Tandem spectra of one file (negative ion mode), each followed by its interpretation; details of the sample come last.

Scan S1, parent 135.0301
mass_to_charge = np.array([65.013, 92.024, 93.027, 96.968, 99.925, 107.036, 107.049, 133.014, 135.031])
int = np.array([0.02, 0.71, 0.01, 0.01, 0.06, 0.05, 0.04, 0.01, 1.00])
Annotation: Ion C5H3N4O-, likely [M-H]- of C5H4N4O; structure open.
Possible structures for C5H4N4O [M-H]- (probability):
  Hypoxanthine, Oc1ncnc2nc[nH]c12, p=16%
  2-Hydroxypurine, O=c1ncc2[nH]cnc2[nH]1, p=6%
  none of these, p=78%

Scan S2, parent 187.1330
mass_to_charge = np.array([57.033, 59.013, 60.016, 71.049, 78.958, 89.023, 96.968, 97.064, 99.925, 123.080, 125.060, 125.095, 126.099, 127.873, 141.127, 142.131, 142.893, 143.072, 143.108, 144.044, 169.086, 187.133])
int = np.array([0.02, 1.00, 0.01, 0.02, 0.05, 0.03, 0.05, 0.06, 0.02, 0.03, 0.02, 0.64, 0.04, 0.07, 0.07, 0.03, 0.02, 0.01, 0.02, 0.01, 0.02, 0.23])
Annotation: Ion formula C10H19O3-; adduct and structure open.

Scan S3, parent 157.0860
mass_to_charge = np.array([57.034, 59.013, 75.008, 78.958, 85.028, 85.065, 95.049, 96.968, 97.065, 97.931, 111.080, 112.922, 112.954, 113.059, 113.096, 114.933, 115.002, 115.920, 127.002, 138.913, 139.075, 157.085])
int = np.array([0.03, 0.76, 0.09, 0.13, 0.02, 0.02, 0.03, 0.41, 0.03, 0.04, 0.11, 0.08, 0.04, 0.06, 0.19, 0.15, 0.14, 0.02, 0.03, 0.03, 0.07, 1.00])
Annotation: Ion formula C8H13O3-; adduct and structure open.

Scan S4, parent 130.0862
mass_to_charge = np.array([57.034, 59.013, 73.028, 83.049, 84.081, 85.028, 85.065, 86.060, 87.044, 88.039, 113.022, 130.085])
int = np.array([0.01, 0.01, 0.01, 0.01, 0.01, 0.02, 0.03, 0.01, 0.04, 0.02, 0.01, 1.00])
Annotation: Ion formula C6H12NO2-; adduct and structure open.

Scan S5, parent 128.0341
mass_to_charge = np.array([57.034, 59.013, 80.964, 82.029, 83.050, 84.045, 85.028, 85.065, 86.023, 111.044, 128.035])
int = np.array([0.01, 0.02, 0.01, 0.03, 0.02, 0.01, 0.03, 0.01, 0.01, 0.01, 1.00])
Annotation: Ion formula C5H6NO3-; adduct and structure open.

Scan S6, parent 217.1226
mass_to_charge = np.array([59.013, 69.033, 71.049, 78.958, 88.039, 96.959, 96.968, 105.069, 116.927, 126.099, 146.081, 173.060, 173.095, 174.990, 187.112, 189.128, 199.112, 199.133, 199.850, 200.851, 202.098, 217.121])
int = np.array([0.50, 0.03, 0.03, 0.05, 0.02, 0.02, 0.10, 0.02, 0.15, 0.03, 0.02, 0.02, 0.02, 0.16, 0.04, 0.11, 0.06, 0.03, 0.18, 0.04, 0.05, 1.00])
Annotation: Ion C14H17O2-, likely [M-H]- of C14H18O2; structure open.

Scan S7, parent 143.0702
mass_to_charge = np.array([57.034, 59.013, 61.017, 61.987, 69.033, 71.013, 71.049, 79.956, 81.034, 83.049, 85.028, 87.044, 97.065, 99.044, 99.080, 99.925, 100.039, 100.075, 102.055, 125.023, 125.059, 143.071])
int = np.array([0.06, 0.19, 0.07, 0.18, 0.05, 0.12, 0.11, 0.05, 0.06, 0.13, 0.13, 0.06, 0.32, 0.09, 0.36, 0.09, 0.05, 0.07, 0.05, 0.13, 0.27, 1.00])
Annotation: Ion formula C7H11O3-; adduct and structure open.

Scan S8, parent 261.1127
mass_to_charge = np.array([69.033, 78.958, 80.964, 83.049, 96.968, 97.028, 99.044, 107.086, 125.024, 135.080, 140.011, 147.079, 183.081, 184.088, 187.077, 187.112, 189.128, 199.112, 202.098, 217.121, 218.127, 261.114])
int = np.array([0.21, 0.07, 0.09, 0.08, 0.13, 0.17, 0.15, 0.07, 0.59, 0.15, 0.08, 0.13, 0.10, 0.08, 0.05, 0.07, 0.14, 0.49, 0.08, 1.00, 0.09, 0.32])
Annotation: Ion C15H17O4-, likely [M-H]- of C15H18O4; structure open. Likely class: Prenol lipids.

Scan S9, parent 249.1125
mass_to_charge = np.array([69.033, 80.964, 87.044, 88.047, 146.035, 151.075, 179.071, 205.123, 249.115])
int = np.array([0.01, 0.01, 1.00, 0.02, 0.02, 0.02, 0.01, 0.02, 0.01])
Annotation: Ion C14H17O4-, likely [M-H]- of C14H18O4; structure open.

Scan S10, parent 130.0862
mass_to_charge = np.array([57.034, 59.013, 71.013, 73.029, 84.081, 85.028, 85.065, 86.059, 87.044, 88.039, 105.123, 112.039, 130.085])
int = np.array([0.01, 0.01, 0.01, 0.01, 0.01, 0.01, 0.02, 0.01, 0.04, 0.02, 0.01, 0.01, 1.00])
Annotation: Ion formula C6H12NO2-; adduct and structure open.

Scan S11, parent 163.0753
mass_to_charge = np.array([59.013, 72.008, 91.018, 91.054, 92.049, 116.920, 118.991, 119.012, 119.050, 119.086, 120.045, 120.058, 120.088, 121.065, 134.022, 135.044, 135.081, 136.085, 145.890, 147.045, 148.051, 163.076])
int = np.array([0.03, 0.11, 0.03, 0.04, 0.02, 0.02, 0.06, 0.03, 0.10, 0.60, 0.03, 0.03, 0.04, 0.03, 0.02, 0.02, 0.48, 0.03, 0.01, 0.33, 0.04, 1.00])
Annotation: Ion formula C10H11O2-; adduct and structure open.

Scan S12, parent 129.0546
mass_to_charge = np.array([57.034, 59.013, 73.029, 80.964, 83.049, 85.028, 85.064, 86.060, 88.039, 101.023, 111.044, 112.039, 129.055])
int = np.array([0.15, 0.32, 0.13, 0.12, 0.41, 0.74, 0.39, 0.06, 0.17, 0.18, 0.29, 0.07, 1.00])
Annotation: Ion formula C6H9O3-; adduct and structure open.

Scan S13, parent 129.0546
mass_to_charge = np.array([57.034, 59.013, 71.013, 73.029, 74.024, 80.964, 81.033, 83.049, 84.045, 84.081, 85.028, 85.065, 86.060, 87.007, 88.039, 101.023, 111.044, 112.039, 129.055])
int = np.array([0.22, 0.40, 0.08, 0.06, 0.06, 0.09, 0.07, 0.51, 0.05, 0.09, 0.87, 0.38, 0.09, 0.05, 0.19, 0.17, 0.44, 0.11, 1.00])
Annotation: Ion formula C6H9O3-; adduct and structure open.

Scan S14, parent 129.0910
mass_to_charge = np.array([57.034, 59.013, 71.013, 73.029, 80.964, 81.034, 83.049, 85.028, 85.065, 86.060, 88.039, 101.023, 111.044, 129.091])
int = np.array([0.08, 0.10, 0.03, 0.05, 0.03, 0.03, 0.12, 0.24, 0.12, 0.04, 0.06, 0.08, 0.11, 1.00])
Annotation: Ion C7H13O2-, likely [M-H]- of C7H14O2; structure open.

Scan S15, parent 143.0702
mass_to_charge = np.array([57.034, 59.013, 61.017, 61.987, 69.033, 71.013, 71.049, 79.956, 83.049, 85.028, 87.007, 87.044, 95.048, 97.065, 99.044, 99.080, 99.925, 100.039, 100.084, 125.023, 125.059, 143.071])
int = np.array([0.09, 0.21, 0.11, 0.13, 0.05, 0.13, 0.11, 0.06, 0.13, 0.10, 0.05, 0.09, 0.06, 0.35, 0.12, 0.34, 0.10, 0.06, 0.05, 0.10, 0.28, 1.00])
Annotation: Ion formula C7H11O3-; adduct and structure open.

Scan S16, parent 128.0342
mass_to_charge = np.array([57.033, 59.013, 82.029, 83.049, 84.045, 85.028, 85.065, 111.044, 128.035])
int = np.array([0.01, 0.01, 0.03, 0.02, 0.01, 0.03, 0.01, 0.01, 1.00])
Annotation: Ion formula C5H6NO3-; adduct and structure open.

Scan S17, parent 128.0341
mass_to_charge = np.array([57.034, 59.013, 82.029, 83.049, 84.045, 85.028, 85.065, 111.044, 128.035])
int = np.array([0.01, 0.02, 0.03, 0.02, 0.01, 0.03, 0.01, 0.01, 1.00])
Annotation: Ion formula C5H6NO3-; adduct and structure open.

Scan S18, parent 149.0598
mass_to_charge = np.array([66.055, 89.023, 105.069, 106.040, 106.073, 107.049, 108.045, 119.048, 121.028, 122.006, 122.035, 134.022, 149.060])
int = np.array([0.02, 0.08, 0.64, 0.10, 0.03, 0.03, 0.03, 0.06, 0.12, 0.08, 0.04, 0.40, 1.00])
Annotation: Ion C9H9O2-, likely [M-H]- of C9H10O2; structure open.
Possible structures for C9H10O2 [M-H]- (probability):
  Hydrocinnamic acid, O=C(O)CCc1ccccc1, p=21%
  4-ethylbenzoic-acid, CCc1ccc(C(=O)O)cc1, p=4%
  3-Methylphenylacetic acid, Cc1cccc(CC(=O)O)c1, p=4%
  none of these, p=71%

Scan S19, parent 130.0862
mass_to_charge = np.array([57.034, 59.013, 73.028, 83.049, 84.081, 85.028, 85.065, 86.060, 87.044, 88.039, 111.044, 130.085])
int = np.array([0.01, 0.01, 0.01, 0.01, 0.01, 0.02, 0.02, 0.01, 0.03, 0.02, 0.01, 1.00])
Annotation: Ion formula C6H12NO2-; adduct and structure open.

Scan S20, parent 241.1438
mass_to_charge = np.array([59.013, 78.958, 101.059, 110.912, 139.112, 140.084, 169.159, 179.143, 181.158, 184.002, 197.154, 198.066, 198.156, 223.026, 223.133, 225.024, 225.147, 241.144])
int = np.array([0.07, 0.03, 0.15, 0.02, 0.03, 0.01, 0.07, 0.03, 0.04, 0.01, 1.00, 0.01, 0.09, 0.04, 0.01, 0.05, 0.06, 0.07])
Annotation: Ion C13H21O4-, likely [M-H]- of C13H22O4; structure open.

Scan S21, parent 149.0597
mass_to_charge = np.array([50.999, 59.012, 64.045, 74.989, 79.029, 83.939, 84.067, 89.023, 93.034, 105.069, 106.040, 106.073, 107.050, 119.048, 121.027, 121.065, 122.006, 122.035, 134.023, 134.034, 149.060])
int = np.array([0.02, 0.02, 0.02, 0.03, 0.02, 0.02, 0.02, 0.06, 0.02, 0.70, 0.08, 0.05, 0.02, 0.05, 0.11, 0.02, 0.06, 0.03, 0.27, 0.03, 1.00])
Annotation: Ion C9H9O2-, likely [M-H]- of C9H10O2; structure open.
Possible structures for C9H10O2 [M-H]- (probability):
  Hydrocinnamic acid, O=C(O)CCc1ccccc1, p=21%
  4-ethylbenzoic-acid, CCc1ccc(C(=O)O)cc1, p=4%
  3-Methylphenylacetic acid, Cc1cccc(CC(=O)O)c1, p=4%
  none of these, p=71%

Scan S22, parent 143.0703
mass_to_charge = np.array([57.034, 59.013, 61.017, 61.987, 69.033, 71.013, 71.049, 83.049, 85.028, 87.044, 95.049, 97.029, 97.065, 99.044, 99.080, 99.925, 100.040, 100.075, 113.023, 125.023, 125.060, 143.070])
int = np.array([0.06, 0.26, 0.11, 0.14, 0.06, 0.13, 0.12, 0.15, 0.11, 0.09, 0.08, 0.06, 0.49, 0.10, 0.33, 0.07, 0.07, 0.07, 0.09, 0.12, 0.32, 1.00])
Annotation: Ion formula C7H11O3-; adduct and structure open.

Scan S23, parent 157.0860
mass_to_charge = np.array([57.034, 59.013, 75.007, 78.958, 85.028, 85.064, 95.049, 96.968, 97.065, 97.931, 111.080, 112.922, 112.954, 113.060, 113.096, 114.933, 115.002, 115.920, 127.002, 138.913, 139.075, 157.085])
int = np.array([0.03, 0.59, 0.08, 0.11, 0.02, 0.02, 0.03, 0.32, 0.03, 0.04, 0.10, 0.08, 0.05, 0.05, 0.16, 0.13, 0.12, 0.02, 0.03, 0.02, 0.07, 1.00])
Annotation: Ion formula C8H13O3-; adduct and structure open.

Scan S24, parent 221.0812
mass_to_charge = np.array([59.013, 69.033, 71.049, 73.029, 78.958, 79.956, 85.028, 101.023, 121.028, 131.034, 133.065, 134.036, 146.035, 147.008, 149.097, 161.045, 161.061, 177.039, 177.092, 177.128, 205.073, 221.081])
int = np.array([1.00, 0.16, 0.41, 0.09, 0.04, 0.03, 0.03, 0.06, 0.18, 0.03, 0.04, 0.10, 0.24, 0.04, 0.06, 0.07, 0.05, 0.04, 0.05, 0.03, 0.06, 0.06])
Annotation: Ion formula C12H13O4-; adduct and structure open.

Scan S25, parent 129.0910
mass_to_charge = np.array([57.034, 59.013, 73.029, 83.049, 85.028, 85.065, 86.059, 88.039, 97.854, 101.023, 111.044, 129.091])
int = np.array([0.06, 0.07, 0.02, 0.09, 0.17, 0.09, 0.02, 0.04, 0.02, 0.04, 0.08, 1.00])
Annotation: Ion C7H13O2-, likely [M-H]- of C7H14O2; structure open. Likely class: Fatty Acyls.

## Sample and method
Organism listed for the study: Rattus norvegicus
Mass spectrometer: Thermo Q Exactive HF-X Orbitrap
Preparation in this study: Cells washed with PBS, quenched in methanol, extracted with methanol:water 4:1 by freeze-thaw, reconstituted in methanol:water 7:3. HSS T3 reversed-phase UPLC, Q Exactive HF-X, positive and negative ESI, full scan m/z 75-1000 with data-dependent MS2.
Method: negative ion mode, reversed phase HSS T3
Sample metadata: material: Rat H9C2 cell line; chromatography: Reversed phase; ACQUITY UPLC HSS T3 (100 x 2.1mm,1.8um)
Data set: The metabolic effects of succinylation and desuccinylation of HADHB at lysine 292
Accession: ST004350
